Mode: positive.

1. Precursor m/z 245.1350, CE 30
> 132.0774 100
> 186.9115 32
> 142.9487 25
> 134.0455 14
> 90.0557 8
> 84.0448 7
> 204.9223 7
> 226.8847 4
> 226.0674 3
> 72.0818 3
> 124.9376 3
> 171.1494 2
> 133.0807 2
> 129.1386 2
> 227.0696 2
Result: Ion formula C8H17N6O3+; adduct and structure open. Another ion of the same compound would help confirm this. RT = 77 s.
Peak assignments: 84.0448 C4H6NO+; 90.0557 C3H8NO2+; 132.0774 C4H10N3O2+

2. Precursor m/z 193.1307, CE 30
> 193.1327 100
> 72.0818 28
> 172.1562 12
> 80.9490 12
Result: Ion formula C9H18N2NaO+; adduct and structure open. Another ion of the same compound would help confirm this. RT = 69 s.
Peak assignments: 72.0818 C4H10N+; 193.1327 precursor

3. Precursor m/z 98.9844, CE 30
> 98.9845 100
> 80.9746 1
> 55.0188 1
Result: Ion formula H4O4P+; adduct and structure open. Possibly formed in the source. RT = 80 s.
Peak assignments: 80.9746 H2O3P+; 98.9845 precursor

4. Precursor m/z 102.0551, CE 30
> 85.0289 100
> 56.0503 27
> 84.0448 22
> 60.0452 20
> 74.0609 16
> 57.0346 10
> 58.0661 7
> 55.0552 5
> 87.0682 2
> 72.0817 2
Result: Ion formula C4H8NO2+; adduct and structure open. Possibly formed in the source. RT = 82 s.
Peak assignments: 56.0503 C3H6N+; 57.0346 C3H5O+; 58.0661 C3H8N+; 60.0452 C2H6NO+; 74.0609 C3H8NO+; 84.0448 C4H6NO+; 85.0289 C4H5O2+

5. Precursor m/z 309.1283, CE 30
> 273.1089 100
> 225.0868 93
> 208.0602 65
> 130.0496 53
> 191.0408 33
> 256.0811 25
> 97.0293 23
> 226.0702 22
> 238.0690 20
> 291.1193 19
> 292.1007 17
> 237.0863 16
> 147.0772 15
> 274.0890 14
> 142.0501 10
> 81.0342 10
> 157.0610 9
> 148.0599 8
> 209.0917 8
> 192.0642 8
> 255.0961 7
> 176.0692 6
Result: Ion C11H21N2O8+, likely [M+H]+ of C11H20N2O8; structure open. Class: Carboxylic acids and derivatives. RT = 73 s.
Peak assignments: 81.0342 C5H5O+; 97.0293 C5H5O2+; 130.0496 C5H8NO3+; 142.0501 C6H8NO3+; 147.0772 C5H11N2O3+; 157.0610 C6H9N2O3+; 208.0602 C10H10NO4+; 225.0868 C10H13N2O4+; 273.1089 C11H17N2O6+; 291.1193 C11H19N2O7+
Ranked candidates for C11H20N2O8 [M+H]+: NC(=O)CCC(NCC(=O)C(O)C(O)C(O)CO)C(=O)O 45%; NC(=O)CCC(NC(C=O)C(O)C(O)C(O)CO)C(=O)O (in silico) 3%; other 52%

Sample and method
Source: Homo sapiens
Acquired on: Agilent 6545 QTOF
Material: breast cancer cells
Strain: MDA-MB-231
Extract: 80% methanol
Genotype: control (empty vector)
Sample: chromatography: Reversed phase; Agilent InfityLab Poroshell 120 SB-C18 (100 x 2.1mm, 2.7um)
Dataset: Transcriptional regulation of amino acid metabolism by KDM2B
